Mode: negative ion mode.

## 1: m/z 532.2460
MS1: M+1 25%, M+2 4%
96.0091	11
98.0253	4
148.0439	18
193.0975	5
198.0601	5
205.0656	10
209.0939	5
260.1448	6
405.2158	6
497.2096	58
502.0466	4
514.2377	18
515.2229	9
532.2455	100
Formula C28H32FN7O3 ([M-H]-), rings plus double bonds: 16. No structure assigned. RT 6.7 min. CE 30.
Annotated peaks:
  m/z 96.0091 C4H2NO2-
  m/z 148.0439 C8H5FN2-•
  m/z 193.0975 C10H13N2O2-
  m/z 209.0939 C10H13N2O3-
  m/z 405.2158 C23H27N5O2-•
  m/z 497.2096 C28H26FN6O2- loss of H2O + NH3
  m/z 514.2377 C28H29FN7O2- loss of H2O
  m/z 515.2229 C28H28FN6O3- loss of NH3
  m/z 532.2455 precursor

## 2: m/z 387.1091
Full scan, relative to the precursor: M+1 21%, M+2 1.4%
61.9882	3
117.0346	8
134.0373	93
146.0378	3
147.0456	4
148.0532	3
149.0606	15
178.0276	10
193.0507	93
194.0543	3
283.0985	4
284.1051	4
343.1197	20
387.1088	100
Ion formula C20H19O8-; adduct and structure open. RT 6.9 min. CE 30.
Annotated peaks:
  m/z 117.0346 C8H5O-
  m/z 134.0373 C8H6O2-•
  m/z 147.0456 C9H7O2-
  m/z 149.0606 C9H9O2-
  m/z 178.0276 C9H6O4-•
  m/z 193.0507 C10H9O4- loss of C10H10O4
  m/z 283.0985 C17H15O4- loss of C3H4O4
  m/z 343.1197 C19H19O6- loss of CO2
  m/z 387.1088 precursor

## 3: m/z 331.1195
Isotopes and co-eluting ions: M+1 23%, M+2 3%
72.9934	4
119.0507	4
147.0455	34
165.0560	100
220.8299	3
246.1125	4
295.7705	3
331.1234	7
Ion formula C18H19O6-; adduct and structure open. RT 7.0 min. CE 30.
Annotated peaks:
  m/z 72.9934 C2HO3-
  m/z 147.0455 C9H7O2- loss of C9H12O4
  m/z 165.0560 C9H9O3- loss of C9H10O3

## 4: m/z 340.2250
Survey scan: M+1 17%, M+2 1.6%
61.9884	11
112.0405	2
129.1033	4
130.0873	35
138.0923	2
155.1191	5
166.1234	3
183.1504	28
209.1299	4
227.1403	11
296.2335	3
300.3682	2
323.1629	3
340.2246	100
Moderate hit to diprotin A, CCC(C)C(N)C(=O)N1CCCC1C(=O)NC(C(=O)O)C(C)CC; C17H31N3O4 as [M-H]-. The formula is firmer than the structure. RT 6.8 min. CE 30.
Annotated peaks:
  m/z 129.1033 C6H13N2O-
  m/z 130.0873 C6H12NO2-
  m/z 155.1191 C8H15N2O- loss of C9H15NO3
  m/z 183.1504 C10H19N2O- loss of C7H11NO3
  m/z 209.1299 C11H17N2O2- loss of C6H13NO2
  m/z 227.1403 C11H19N2O3- loss of C6H11NO
  m/z 296.2335 C16H30N3O2- loss of CO2
  m/z 340.2246 precursor

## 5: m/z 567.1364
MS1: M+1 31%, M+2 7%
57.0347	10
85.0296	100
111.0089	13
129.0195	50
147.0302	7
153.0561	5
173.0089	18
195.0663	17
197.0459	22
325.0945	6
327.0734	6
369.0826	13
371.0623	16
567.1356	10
Best ion formula, uncertain: C25H27O15-. RT 6.9 min. CE 30.
Annotated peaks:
  m/z 57.0347 C3H5O-
  m/z 85.0296 C4H5O2-
  m/z 111.0089 C5H3O3-
  m/z 129.0195 C5H5O4-
  m/z 147.0302 C5H7O5-
  m/z 153.0561 C8H9O3-
  m/z 173.0089 C6H5O6-
  m/z 195.0663 C10H11O4-
  m/z 197.0459 C9H9O5-
  m/z 325.0945 C15H17O8-
  m/z 327.0734 C14H15O9-
  m/z 369.0826 C16H17O10- loss of C9H10O5
  m/z 371.0623 C15H15O11- loss of C10H12O4
  m/z 567.1356 precursor

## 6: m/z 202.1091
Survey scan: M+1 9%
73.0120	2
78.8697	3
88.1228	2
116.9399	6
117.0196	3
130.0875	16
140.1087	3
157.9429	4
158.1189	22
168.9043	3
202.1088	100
Likely formula C9H17NO4 ([M-H]-, ion C9H16NO4-). RT 6.8 min. CE 30.
Annotated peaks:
  m/z 117.0196 C4H5O4- loss of C5H11N
  m/z 130.0875 C6H12NO2- loss of C3H4O2
  m/z 140.1087 C8H14NO- loss of CH2O3
  m/z 158.1189 C8H16NO2- loss of CO2
  m/z 202.1088 precursor
Chance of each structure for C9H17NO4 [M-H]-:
  23% N-Lactoyl-leucine (N-Lac-Leu), CC(C)CC(NC(=O)C(C)O)C(=O)O
  4% N-Lactoyl-isoleucine (N-Lac-Ile), CCC(C)C(NC(=O)C(C)O)C(=O)O (in silico)
  73% none of these

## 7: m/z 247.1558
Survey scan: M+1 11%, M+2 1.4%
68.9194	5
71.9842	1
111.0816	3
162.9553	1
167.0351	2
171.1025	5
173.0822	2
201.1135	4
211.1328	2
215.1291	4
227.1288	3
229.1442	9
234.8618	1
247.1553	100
Ion formula C12H23O5-; adduct and structure open. RT 6.7 min. CE 30.
Annotated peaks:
  m/z 111.0816 C7H11O- loss of C5H12O4
  m/z 171.1025 C9H15O3- loss of C3H8O2
  m/z 173.0822 C8H13O4- loss of C4H10O
  m/z 201.1135 C10H17O4- loss of C2H6O
  m/z 215.1291 C11H19O4- loss of CH4O
  m/z 229.1442 C12H21O4- loss of H2O
  m/z 247.1553 precursor

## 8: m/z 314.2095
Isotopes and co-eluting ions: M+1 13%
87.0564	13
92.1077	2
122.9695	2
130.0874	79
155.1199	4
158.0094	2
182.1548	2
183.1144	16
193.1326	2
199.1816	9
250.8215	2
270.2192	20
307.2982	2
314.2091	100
Likely formula C15H29N3O4 ([M-H]-, ion C15H28N3O4-). RT 6.8 min. CE 30.
Annotated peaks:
  m/z 87.0564 C3H7N2O-
  m/z 130.0874 C6H12NO2- loss of C9H16N2O2
  m/z 155.1199 C8H15N2O- loss of C7H13NO3
  m/z 183.1144 C9H15N2O2- loss of C6H13NO2
  m/z 199.1816 C11H23N2O- loss of C4H5NO3
  m/z 270.2192 C14H28N3O2- loss of CO2
  m/z 314.2091 precursor
Chance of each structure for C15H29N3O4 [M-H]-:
  6% Ala-Ile-Ile, CCC(C)C(NC(=O)C(NC(=O)C(C)N)C(C)CC)C(=O)O
  4% Ala-Leu-Leu, CC(C)CC(NC(=O)C(CC(C)C)NC(=O)C(C)N)C(=O)O
  90% none of these

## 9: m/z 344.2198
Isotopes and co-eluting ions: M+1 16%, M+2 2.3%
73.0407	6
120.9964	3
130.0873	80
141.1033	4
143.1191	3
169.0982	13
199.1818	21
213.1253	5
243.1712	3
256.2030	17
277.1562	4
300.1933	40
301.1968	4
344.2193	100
Likely formula C16H31N3O5 ([M-H]-, ion C16H30N3O5-). RT 6.7 min. CE 30.
Annotated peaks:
  m/z 73.0407 C2H5N2O-
  m/z 130.0873 C6H12NO2-
  m/z 141.1033 C7H13N2O-
  m/z 169.0982 C8H13N2O2- loss of C8H17NO3
  m/z 199.1818 C11H23N2O- loss of C5H7NO4
  m/z 213.1253 C10H17N2O3- loss of C6H13NO2
  m/z 256.2030 C13H26N3O2- loss of C3H4O3
  m/z 277.1562 C15H21N2O3- loss of CH9NO2
  m/z 300.1933 C14H26N3O4- loss of C2H4O
  m/z 344.2193 precursor
Chance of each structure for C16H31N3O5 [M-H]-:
  5% Thr-Leu-Leu, CC(C)CC(NC(=O)C(CC(C)C)NC(=O)C(N)C(C)O)C(=O)O
  5% Thr-Leu-Ile, CCC(C)C(NC(=O)C(CC(C)C)NC(=O)C(N)C(C)O)C(=O)O
  4% Thr-Ile-Leu, CCC(C)C(NC(=O)C(N)C(C)O)C(=O)NC(CC(C)C)C(=O)O
  86% none of these

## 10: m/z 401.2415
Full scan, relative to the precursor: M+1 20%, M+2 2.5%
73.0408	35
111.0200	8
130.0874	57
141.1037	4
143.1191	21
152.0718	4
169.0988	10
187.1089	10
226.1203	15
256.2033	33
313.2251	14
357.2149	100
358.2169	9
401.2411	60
Likely formula C18H34N4O6 ([M-H]-, ion C18H33N4O6-). RT 6.8 min. CE 30.
Annotated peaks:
  m/z 73.0408 C2H5N2O-
  m/z 111.0200 C4H3N2O2-
  m/z 130.0874 C6H12NO2-
  m/z 143.1191 C7H15N2O-
  m/z 152.0718 C8H10NO2-
  m/z 169.0988 C8H13N2O2-
  m/z 187.1089 C8H15N2O3-
  m/z 226.1203 C10H16N3O3- loss of C8H17NO3
  m/z 256.2033 C13H26N3O2- loss of C5H7NO4
  m/z 313.2251 C15H29N4O3- loss of C3H4O3
  m/z 357.2149 C16H29N4O5- loss of C2H4O
  m/z 401.2411 precursor

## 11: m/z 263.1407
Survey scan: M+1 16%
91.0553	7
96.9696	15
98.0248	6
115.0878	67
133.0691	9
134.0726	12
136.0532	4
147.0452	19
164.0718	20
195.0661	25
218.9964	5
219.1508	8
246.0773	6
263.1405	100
Ion formula C14H19N2O3-; adduct and structure open. RT 7.0 min. CE 30.
Annotated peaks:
  m/z 91.0553 C7H7- loss of C7H12N2O3
  m/z 98.0248 C4H4NO2- loss of C10H15NO
  m/z 115.0878 C5H11N2O- loss of C9H8O2
  m/z 147.0452 C9H7O2- loss of C5H12N2O
  m/z 164.0718 C9H10NO2- loss of C5H9NO
  m/z 219.1508 C13H19N2O- loss of CO2
  m/z 263.1405 precursor

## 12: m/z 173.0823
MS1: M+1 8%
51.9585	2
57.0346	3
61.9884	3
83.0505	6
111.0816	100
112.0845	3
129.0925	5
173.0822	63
Putatively Suberic acid (C8H14O4, [M-H]-): OC(=O)CCCCCCC(=O)O Lipid shorthand: FA 8:1;O2. Regioisomers cannot be ruled out by MS2. RT 6.8 min. CE 30.
Annotated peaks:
  m/z 57.0346 C3H5O- loss of C5H8O3
  m/z 83.0505 C5H7O- loss of C3H6O3
  m/z 111.0816 C7H11O- loss of CH2O3
  m/z 129.0925 C7H13O2- loss of CO2
  m/z 173.0822 precursor

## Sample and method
MS platform: Thermo Scientific Q Exactive Plus
Accession: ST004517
